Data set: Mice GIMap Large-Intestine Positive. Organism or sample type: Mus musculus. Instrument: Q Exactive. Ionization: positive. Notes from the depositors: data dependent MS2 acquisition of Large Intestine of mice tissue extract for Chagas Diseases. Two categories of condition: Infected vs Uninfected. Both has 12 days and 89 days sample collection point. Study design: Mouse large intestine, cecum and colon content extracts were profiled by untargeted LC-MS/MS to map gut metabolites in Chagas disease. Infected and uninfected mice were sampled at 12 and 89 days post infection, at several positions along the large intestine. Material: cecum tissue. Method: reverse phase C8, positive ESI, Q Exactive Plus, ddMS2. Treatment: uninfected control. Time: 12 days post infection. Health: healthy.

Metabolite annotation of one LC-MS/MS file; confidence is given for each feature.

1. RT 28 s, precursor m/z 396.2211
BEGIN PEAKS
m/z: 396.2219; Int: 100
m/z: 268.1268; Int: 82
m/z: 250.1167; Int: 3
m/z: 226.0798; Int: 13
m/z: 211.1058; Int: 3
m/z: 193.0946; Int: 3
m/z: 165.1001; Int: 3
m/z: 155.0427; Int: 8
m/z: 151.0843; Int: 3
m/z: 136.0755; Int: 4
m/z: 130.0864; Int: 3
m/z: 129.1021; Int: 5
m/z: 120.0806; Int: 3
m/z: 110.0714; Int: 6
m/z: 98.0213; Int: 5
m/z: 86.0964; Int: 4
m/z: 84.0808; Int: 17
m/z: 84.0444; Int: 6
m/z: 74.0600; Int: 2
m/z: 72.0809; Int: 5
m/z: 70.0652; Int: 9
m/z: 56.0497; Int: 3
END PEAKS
Ion C16H31N5NaO5+, likely [M+Na]+ of C16H31N5O5; structure open. Class: Polypeptides. This ion alone may not settle the call.
Peak assignments: 70.0652: C4H8N+; 72.0809: C4H10N+; 84.0444: C4H6NO+; 84.0808: C5H10N+; 86.0964: C5H12N+; 98.0213: C2H5NNaO2+; 110.0714: C5H8N3+; 129.1021: C6H13N2O+; 136.0755: C8H10NO+; 151.0843: C6H12N2NaO+; 155.0427: C4H8N2NaO3+; 165.1001: C7H14N2NaO+; 226.0798: C7H13N3NaO4+ (loss of C9H18N2O); 268.1268: C10H19N3NaO4+ (loss of C6H12N2O); 396.2219: C16H31N5NaO5+ (precursor)

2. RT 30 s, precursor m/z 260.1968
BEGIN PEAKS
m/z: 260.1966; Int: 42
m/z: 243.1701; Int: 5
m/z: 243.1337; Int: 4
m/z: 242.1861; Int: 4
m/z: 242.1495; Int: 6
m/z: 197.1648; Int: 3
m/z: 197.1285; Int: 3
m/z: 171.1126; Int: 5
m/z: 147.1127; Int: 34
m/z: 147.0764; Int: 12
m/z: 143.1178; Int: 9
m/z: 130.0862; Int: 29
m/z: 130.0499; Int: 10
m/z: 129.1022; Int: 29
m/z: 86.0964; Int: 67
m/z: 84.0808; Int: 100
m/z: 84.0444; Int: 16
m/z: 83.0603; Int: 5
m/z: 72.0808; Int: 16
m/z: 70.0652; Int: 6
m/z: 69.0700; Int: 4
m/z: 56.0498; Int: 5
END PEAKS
Ion C12H26N3O3+, likely [M+H]+ of C12H25N3O3; structure open.
Candidates for C12H25N3O3 [M+H]+, with the chance of each: leucyllysine, CC(C)CC(N)C(=O)NC(CCCCN)C(=O)O 0.13; isoleucyl-lysine, CCC(C)C(N)C(=O)NC(CCCCN)C(=O)O 0.04; other 0.83
Peak assignments: 56.0498: C3H6N+; 69.0700: C5H9+ (loss of C7H17N3O3); 70.0652: C4H8N+ (loss of C8H18N2O3); 72.0808: C4H10N+ (loss of C8H16N2O3); 83.0603: C4H7N2+ (loss of C8H19NO3); 84.0444: C4H6NO+ (loss of C8H20N2O2); 84.0808: C5H10N+ (loss of C7H16N2O3); 86.0964: C5H12N+ (loss of C7H14N2O3); 129.1022: C6H13N2O+ (loss of C6H13NO2); 130.0499: C5H8NO3+ (loss of C7H18N2); 130.0862: C6H12NO2+ (loss of C6H14N2O); 143.1178: C7H15N2O+ (loss of C5H11NO2); 147.0764: C5H11N2O3+ (loss of C7H15N); 147.1127: C6H15N2O2+ (loss of C6H11NO); 171.1126: C8H15N2O2+ (loss of C4H11NO); 242.1861: C12H24N3O2+ (loss of H2O); 243.1701: C12H23N2O3+ (loss of NH3); 260.1966: C12H26N3O3+ (precursor)

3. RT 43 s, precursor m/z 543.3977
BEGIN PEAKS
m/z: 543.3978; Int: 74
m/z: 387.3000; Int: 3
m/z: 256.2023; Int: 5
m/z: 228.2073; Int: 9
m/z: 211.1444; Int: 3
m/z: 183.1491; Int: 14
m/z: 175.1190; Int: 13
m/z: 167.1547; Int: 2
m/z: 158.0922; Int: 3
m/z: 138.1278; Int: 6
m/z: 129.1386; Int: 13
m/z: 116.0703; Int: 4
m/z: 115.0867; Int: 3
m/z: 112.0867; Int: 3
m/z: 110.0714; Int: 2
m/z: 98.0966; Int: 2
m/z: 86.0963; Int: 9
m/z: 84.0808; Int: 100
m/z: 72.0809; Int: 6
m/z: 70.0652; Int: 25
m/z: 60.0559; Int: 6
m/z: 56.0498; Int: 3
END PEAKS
Composition C25H51N8O5+; not identified further.
Peak assignments: 70.0652: C4H8N+; 72.0809: C4H10N+; 84.0808: C5H10N+; 86.0963: C5H12N+; 116.0703: C5H10NO2+; 129.1386: C7H17N2+; 138.1278: C9H16N+; 175.1190: C6H15N4O2+; 183.1491: C10H19N2O+; 228.2073: C12H26N3O+; 256.2023: C13H26N3O2+; 543.3978: C25H51N8O5+ (precursor)

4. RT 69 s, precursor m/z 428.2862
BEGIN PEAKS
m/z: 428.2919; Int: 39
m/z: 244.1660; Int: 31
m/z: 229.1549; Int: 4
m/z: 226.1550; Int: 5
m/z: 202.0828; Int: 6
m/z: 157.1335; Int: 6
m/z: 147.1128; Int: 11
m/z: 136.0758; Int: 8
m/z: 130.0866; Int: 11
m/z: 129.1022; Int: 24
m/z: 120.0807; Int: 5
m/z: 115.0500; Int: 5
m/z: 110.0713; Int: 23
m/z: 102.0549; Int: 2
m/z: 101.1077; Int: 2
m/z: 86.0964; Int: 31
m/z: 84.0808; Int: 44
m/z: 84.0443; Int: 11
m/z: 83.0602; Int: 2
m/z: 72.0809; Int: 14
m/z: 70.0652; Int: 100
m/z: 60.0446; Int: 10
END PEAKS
Ion C20H38N5O5+, likely [M+H]+ of C20H37N5O5; structure open.
Peak assignments: 60.0446: C2H6NO+; 70.0652: C4H8N+; 72.0809: C4H10N+; 84.0443: C4H6NO+; 84.0808: C5H10N+; 86.0964: C5H12N+; 110.0713: C5H8N3+; 115.0500: C4H7N2O2+; 120.0807: C8H10N+; 129.1022: C6H13N2O+; 130.0866: C6H12NO2+; 136.0758: C8H10NO+; 147.1128: C6H15N2O2+; 157.1335: C8H17N2O+; 202.0828: C7H12N3O4+; 226.1550: C11H20N3O2+; 229.1549: C11H21N2O3+ (loss of C9H17N3O2); 244.1660: C11H22N3O3+ (loss of C9H16N2O2)

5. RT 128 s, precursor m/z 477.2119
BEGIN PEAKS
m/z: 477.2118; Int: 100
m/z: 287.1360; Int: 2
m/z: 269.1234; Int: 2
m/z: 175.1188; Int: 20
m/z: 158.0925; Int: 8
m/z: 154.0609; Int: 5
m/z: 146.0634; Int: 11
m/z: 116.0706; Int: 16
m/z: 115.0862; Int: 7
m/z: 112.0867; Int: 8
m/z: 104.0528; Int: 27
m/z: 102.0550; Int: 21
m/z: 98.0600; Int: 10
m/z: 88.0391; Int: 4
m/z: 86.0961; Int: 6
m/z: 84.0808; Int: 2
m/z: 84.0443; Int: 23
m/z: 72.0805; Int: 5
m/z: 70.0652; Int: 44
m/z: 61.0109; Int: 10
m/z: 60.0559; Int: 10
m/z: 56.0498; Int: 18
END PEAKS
Ion C18H33N6O7S+, likely [M+H]+ of C18H32N6O7S; structure open.
Candidates for C18H32N6O7S [M+H]+, with the chance of each: CSCCC(NC(C)=O)C(=O)NC(CCC(=O)O)C(=O)NC(CCCNC(=N)N)C(=O)O (in silico) 0.11; other 0.89
Peak assignments: 56.0498: C3H6N+; 61.0109: C2H5S+; 70.0652: C4H8N+; 72.0805: C4H10N+; 84.0443: C4H6NO+; 84.0808: C5H10N+; 86.0961: C5H12N+; 88.0391: C3H6NO2+; 98.0600: C5H8NO+; 102.0550: C4H8NO2+; 104.0528: C4H10NS+; 112.0867: C5H10N3+; 115.0862: C5H11N2O+; 116.0706: C5H10NO2+; 146.0634: C6H12NOS+; 154.0609: C6H8N3O2+; 158.0925: C6H12N3O2+; 175.1188: C6H15N4O2+; 477.2118: C18H33N6O7S+ (precursor)
